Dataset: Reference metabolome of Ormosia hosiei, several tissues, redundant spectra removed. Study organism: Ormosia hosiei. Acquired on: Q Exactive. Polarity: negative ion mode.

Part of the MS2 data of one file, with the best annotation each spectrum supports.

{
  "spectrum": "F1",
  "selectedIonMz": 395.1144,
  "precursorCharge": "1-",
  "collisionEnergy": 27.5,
  "data": [[215.0348, 2, "C12H7O4-"], [227.0351, 2, "C13H7O4-"], [296.0685, 2, "C17H12O5-•"], [307.0620, 8, "C18H11O5- loss of C4H8O2"], [308.0683, 2], [319.0616, 5, "C19H11O5- loss of C3H8O2"], [320.0703, 3, "C19H12O5-•"], [337.1092, 5, "C20H17O5- loss of C2H2O2"], [338.0791, 2, "C19H14O6-•"], [349.1085, 7, "C21H17O5- loss of CH2O2"], [365.1040, 4, "C21H17O6- loss of CH2O"], [367.1195, 4, "C21H19O6- loss of CO"], [377.1038, 11, "C22H17O6- loss of H2O"], [395.1143, 100, "C22H19O7- (precursor)"]]
}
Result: The ion is C22H19O7-.

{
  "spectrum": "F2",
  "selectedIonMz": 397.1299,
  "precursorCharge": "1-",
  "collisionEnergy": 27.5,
  "data": [[59.0126, 6], [189.0560, 7, "C11H9O3-"], [190.0633, 6, "C11H10O3-•"], [280.0387, 3], [312.0283, 2], [324.0276, 4], [327.0520, 4, "C17H11O7- loss of C5H10"], [339.0530, 8], [366.0766, 5], [367.0829, 9, "C20H15O7- loss of C2H6"], [381.0992, 7, "C21H17O7- loss of CH4"], [382.1064, 37, "C21H18O7-•"], [383.1103, 4], [397.1301, 100, "C22H21O7- (precursor)"]]
}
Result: The ion is C22H21O7-.

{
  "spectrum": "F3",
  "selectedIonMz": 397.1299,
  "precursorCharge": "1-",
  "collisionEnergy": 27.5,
  "data": [[148.0141, 2], [189.0554, 6, "C11H9O3-"], [190.0632, 4], [280.0366, 2], [324.0280, 4], [327.0522, 3, "C17H11O7- loss of C5H10"], [339.0503, 5, "C18H11O7- loss of C4H10"], [339.0876, 5, "C19H15O6- loss of C3H6O"], [366.0748, 4], [367.0826, 15, "C20H15O7- loss of C2H6"], [381.0988, 9, "C21H17O7- loss of CH4"], [382.1062, 43, "C21H18O7-•"], [383.1096, 4], [397.1299, 100, "C22H21O7- (precursor)"]]
}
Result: The ion is C22H21O7-.

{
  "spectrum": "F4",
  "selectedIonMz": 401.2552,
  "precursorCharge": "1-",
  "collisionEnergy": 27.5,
  "data": [[59.0126, 11], [71.0127, 6], [85.0284, 5], [89.0234, 7], [91.0390, 24], [171.1022, 11, "C9H15O3-"], [195.1389, 7, "C12H19O2-"], [211.1339, 25, "C12H19O3-"], [229.1446, 17, "C12H21O4-"], [239.1292, 9, "C13H19O4-"], [291.1975, 8, "C18H27O3-"], [309.2078, 12, "C18H29O4- loss of C3H8O3"], [327.2184, 100, "C18H31O5- loss of C3H6O2"], [328.2219, 10]]
}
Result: The ion is C21H37O7-.

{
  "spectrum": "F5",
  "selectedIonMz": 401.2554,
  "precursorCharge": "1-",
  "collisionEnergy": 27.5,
  "data": [[59.0126, 9], [71.0126, 5], [85.0284, 4], [89.0234, 5], [91.0390, 21], [97.0649, 5], [121.0288, 5, "C7H5O2-"], [171.1022, 9, "C9H15O3-"], [211.1338, 26, "C12H19O3-"], [229.1446, 17, "C12H21O4-"], [291.1971, 7, "C18H27O3-"], [309.2077, 9, "C18H29O4- loss of C3H8O3"], [327.2182, 100, "C18H31O5- loss of C3H6O2"], [328.2215, 11]]
}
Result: The ion is C21H37O7-. Class: Fatty Acyls.

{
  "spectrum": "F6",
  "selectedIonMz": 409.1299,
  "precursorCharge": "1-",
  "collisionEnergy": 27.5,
  "data": [[148.0161, 4], [150.0314, 2], [335.0933, 2, "C20H15O5- loss of C3H6O2"], [347.0929, 3, "C21H15O5- loss of C2H6O2"], [363.0894, 2], [364.0956, 6, "C21H16O6-•"], [365.1021, 3, "C21H17O6- loss of C2H4O"], [366.1104, 3], [376.0959, 13, "C22H16O6-•"], [378.1121, 3], [391.1193, 11, "C23H19O6- loss of H2O"], [394.1064, 32, "C22H18O7-•"], [395.1095, 3], [409.1299, 100, "C23H21O7- (precursor)"]]
}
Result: C23H21O7-; most likely C23H22O7 as [M-H]-. No structure assigned.

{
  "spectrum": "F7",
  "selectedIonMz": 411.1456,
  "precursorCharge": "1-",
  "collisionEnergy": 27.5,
  "data": [[148.0160, 7], [279.0667, 2, "C17H11O4-"], [311.0565, 3, "C17H11O6-"], [323.0571, 14, "C18H11O6- loss of C5H12O"], [335.0570, 7], [341.0670, 3, "C18H13O7- loss of C5H10"], [353.0670, 8, "C19H13O7- loss of C4H10"], [366.1114, 5, "C21H18O6-•"], [367.1190, 3, "C21H19O6- loss of C2H4O"], [378.1115, 6, "C22H18O6-•"], [393.1348, 3, "C23H21O6- loss of H2O"], [396.1220, 45, "C22H20O7-•"], [397.1253, 5], [411.1457, 100, "C23H23O7- (precursor)"]]
}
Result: C23H23O7-; most likely C23H24O7 as [M-H]-. No structure assigned.

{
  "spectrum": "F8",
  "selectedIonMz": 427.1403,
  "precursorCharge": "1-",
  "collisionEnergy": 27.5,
  "data": [[323.0565, 12, "C18H11O6-"], [335.0572, 8], [352.0939, 3], [353.0671, 7, "C19H13O7- loss of C4H10O"], [364.0949, 3, "C21H16O6-•"], [365.1043, 3, "C21H17O6- loss of C2H6O2"], [382.1062, 9, "C21H18O7-•"], [394.1060, 8, "C22H18O7-•"], [395.1139, 3, "C22H19O7- loss of CH4O"], [397.1295, 3, "C22H21O7- loss of CH2O"], [409.1291, 4, "C23H21O7- loss of H2O"], [412.1171, 21, "C22H20O8-•"], [413.1209, 2], [427.1404, 100, "C23H23O8- (precursor)"]]
}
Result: The ion is C23H23O8-.

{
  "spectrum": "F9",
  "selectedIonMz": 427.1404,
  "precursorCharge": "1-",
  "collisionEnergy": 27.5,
  "data": [[202.0269, 8, "C11H6O4-•"], [267.0666, 3, "C16H11O4-"], [279.0665, 2, "C17H11O4-"], [311.0567, 9, "C17H11O6-"], [312.0633, 3, "C17H12O6-•"], [323.0562, 5, "C18H11O6-"], [324.0645, 2], [382.1065, 13, "C21H18O7-•"], [394.1063, 17, "C22H18O7-•"], [395.1119, 3], [409.1305, 4, "C23H21O7- loss of H2O"], [412.1172, 26, "C22H20O8-•"], [413.1204, 3], [427.1404, 100, "C23H23O8- (precursor)"]]
}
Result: The ion is C23H23O8-.

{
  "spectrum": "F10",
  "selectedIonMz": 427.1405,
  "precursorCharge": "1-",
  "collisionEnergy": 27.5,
  "data": [[59.0126, 9], [323.0567, 12, "C18H11O6-"], [335.0568, 8], [353.0670, 6, "C19H13O7- loss of C4H10O"], [364.0959, 3, "C21H16O6-•"], [365.1035, 3, "C21H17O6- loss of C2H6O2"], [382.1066, 9, "C21H18O7-•"], [394.1060, 9, "C22H18O7-•"], [395.1129, 3, "C22H19O7- loss of CH4O"], [397.1300, 5, "C22H21O7- loss of CH2O"], [409.1295, 5, "C23H21O7- loss of H2O"], [412.1174, 17, "C22H20O8-•"], [413.1194, 2], [427.1403, 100, "C23H23O8- (precursor)"]]
}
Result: The ion is C23H23O8-.

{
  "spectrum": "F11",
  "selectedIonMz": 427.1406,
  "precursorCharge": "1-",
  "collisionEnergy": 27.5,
  "data": [[96.9593, 4], [96.9686, 7], [323.0566, 14, "C18H11O6-"], [335.0570, 10], [353.0667, 7, "C19H13O7- loss of C4H10O"], [364.0964, 4, "C21H16O6-•"], [365.1036, 4, "C21H17O6- loss of C2H6O2"], [382.1064, 12, "C21H18O7-•"], [394.1065, 10, "C22H18O7-•"], [395.1131, 4, "C22H19O7- loss of CH4O"], [397.1301, 4, "C22H21O7- loss of CH2O"], [409.1303, 5, "C23H21O7- loss of H2O"], [412.1174, 18, "C22H20O8-•"], [427.1406, 100, "C23H23O8- (precursor)"]]
}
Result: The ion is C23H23O8-.

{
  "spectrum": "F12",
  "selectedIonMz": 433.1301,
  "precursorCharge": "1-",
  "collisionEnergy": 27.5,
  "data": [[59.0126, 3], [148.0158, 2], [197.0608, 2, "C13H9O2-"], [199.0765, 4, "C13H11O2-"], [267.0667, 3, "C16H11O4-"], [331.0992, 2, "C21H15O4-"], [347.0927, 5, "C21H15O5- loss of C4H6O2"], [375.0880, 25, "C22H15O6- loss of C3H6O"], [376.0936, 5], [391.1187, 2, "C23H19O6- loss of C2H2O"], [402.1119, 2], [418.1068, 28, "C24H18O7-•"], [419.1106, 4], [433.1299, 100, "C25H21O7- (precursor)"]]
}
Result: C25H21O7-; most likely C25H22O7 as [M-H]-. No structure assigned.

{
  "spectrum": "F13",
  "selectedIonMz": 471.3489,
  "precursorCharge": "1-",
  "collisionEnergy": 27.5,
  "data": [[97.0649, 5], [389.2856, 2], [391.3016, 6, "C28H39O- loss of C2H8O3"], [405.3174, 6, "C29H41O- loss of CH6O3"], [407.3326, 13, "C29H43O- loss of CH2O2 + H2O"], [408.3350, 2], [437.3080, 2], [439.3216, 2], [441.3377, 5, "C29H45O3- loss of CH2O"], [451.3229, 16], [452.3273, 2], [453.3383, 69, "C30H45O3- loss of H2O"], [454.3416, 12], [471.3493, 100, "C30H47O4- (precursor)"]]
}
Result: The ion is C30H47O4-.

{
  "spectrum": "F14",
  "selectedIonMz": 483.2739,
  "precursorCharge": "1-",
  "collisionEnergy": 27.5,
  "data": [[59.0128, 2], [78.9579, 11], [152.9953, 23, "C3H6O5P-"], [171.0059, 2], [227.0334, 4, "C6H12O7P-"], [245.0424, 1], [255.2333, 100, "C16H31O2-"], [256.2367, 9], [483.2720, 48, "C22H44O9P- (precursor)"]]
}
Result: Lipid: LPG 16:0 (C22H45O9P, [M-H]-).

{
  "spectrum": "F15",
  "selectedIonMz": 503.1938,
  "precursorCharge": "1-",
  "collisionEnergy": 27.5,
  "data": [[91.0543, 5], [109.0286, 15], [121.0287, 6, "C7H5O2-"], [135.0444, 42, "C8H7O2-"], [138.0315, 3], [149.0602, 4, "C9H9O2-"], [193.0867, 3], [205.0868, 17, "C12H13O3-"], [206.0935, 3], [219.1026, 24, "C13H15O3-"], [231.1027, 7, "C14H15O3-"], [341.1398, 100, "C20H21O5-"], [342.1432, 11], [503.1926, 11, "C26H31O10- (precursor)"]]
}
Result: C26H31O10-; most likely C26H32O10 as [M-H]-. No structure assigned.

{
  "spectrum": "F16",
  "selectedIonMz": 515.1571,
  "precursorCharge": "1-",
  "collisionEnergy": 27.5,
  "data": [[59.0127, 4], [188.0111, 2], [201.0192, 4], [253.0511, 1], [297.0412, 3], [298.0487, 2], [309.0410, 19, "C17H9O6-"], [310.0466, 3], [325.1084, 4, "C19H17O5-"], [330.0385, 2], [352.0958, 13, "C20H16O6-•"], [353.1036, 100, "C20H17O6-"], [354.1069, 11], [515.1567, 22, "C26H27O11- (precursor)"]]
}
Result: C26H27O11-; most likely C26H28O11 as [M-H]-. No structure assigned. Class: Isoflavonoids.

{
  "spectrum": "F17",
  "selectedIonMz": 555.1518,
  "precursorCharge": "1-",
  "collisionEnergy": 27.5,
  "data": [[59.0126, 1], [227.0349, 2], [241.0509, 2], [242.0586, 1], [243.0661, 1], [305.0831, 1], [323.0929, 3], [333.0777, 2], [351.0880, 100, "C20H15O6-"], [352.0915, 10], [495.1316, 1], [555.1510, 2, "C28H27O12- (precursor)"]]
}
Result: C28H27O12-; most likely C28H28O12 as [M-H]-. No structure assigned.

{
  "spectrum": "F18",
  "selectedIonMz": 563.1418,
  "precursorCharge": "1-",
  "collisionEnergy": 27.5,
  "data": [[117.0338, 16, "C8H5O-"], [283.0618, 14, "C16H11O5-"], [295.0616, 17, "C17H11O5-"], [297.0773, 63, "C17H13O5-"], [311.0568, 12, "C17H11O6-"], [323.0568, 13, "C18H11O6-"], [325.0727, 23, "C18H13O6-"], [328.0596, 11, "C17H12O7-•"], [353.0674, 96, "C19H13O7-"], [354.0714, 12], [365.0670, 14, "C20H13O7-"], [383.0780, 69, "C20H15O8-"], [443.0990, 11, "C22H19O10-"], [563.1417, 100, "C26H27O14- (precursor)"]]
}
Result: [M-H]- of C26H28O14: O=c1cc(-c2ccc(O)cc2)oc2c(C3OC(CO)C(O)C(O)C3O)c(O)c(C3OC(CO)C(O)C3O)c(O)c12, or an isomer much like it.
Structure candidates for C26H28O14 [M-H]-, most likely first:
- Schaftoside, O=c1cc(-c2ccc(O)cc2)oc2c(C3OCC(O)C(O)C3O)c(O)c(C3OC(CO)C(O)C(O)C3O)c(O)c12: 0.14
- Isoschaftoside, O=c1cc(-c2ccc(O)cc2)oc2c(C3OC(CO)C(O)C(O)C3O)c(O)c(C3OCC(O)C(O)C3O)c(O)c12: 0.11
- Apigenin 6-C-glucoside 8-C-arabinoside, O=c1cc(-c2ccc(O)cc2)oc2c(C3OC(CO)C(O)C3O)c(O)c(C3OC(CO)C(O)C(O)C3O)c(O)c12: 0.05
- O=c1cc(-c2ccc(O)cc2)oc2c(C3OC(CO)C(O)C(O)C3O)c(O)c(C3OC(CO)C(O)C3O)c(O)c12: 0.03
- other: 0.67

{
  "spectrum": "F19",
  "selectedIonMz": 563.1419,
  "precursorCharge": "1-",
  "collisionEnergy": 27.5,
  "data": [[117.0337, 6, "C8H5O-"], [191.0347, 5, "C10H7O4-"], [283.0613, 5, "C16H11O5-"], [295.0614, 5, "C17H11O5-"], [297.0770, 18, "C17H13O5-"], [311.0562, 5, "C17H11O6-"], [325.0720, 10, "C18H13O6-"], [353.0674, 38, "C19H13O7-"], [365.0668, 7, "C20H13O7-"], [383.0777, 26, "C20H15O8-"], [413.0881, 5, "C21H17O9-"], [443.0987, 7, "C22H19O10-"], [473.1103, 6, "C23H21O11- loss of C3H6O3"], [563.1417, 100, "C26H27O14- (precursor)"]]
}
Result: [M-H]- of C26H28O14: O=c1cc(-c2ccc(O)cc2)oc2c(C3OC(CO)C(O)C(O)C3O)c(O)c(C3OC(CO)C(O)C3O)c(O)c12, or an isomer much like it.
Structure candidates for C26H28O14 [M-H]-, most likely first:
- Schaftoside, O=c1cc(-c2ccc(O)cc2)oc2c(C3OCC(O)C(O)C3O)c(O)c(C3OC(CO)C(O)C(O)C3O)c(O)c12: 0.14
- Isoschaftoside, O=c1cc(-c2ccc(O)cc2)oc2c(C3OC(CO)C(O)C(O)C3O)c(O)c(C3OCC(O)C(O)C3O)c(O)c12: 0.11
- Apigenin 6-C-glucoside 8-C-arabinoside, O=c1cc(-c2ccc(O)cc2)oc2c(C3OC(CO)C(O)C3O)c(O)c(C3OC(CO)C(O)C(O)C3O)c(O)c12: 0.05
- O=c1cc(-c2ccc(O)cc2)oc2c(C3OC(CO)C(O)C(O)C3O)c(O)c(C3OC(CO)C(O)C3O)c(O)c12: 0.03
- other: 0.67

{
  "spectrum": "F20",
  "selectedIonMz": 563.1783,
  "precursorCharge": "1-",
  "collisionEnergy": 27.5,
  "data": [[65.0021, 4], [83.0128, 4], [107.0129, 6], [145.0653, 5, "C10H9O-"], [151.0031, 14], [169.0654, 3], [171.0447, 8, "C11H7O2-"], [187.0762, 4], [211.0763, 10, "C14H11O2-"], [213.0554, 4, "C13H9O3-"], [255.0666, 100, "C15H11O4-"], [256.0699, 9], [297.0774, 4], [563.1782, 54, "C27H31O13- (precursor)"]]
}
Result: C27H31O13-; most likely C27H32O13 as [M-H]-. No structure assigned. Class: Flavonoids.
Structure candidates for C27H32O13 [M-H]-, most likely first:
- Pinocembrin 7-rhamnosylglucoside, CC1OC(OC2C(Oc3cc(O)c4c(c3)OC(c3ccccc3)CC4=O)OC(CO)C(O)C2O)C(O)C(O)C1O: 0.30
- CC1OC(Oc2cc(O)c3c(c2)OC(c2ccccc2)CC3=O)C(OC2OC(CO)C(O)C(O)C2O)C(O)C1O (in silico): 0.04
- CC1OC(OCC2OC(Oc3cc(O)c4c(c3)OC(c3ccccc3)CC4=O)C(O)C(O)C2O)C(O)C(O)C1O: 0.03
- other: 0.63
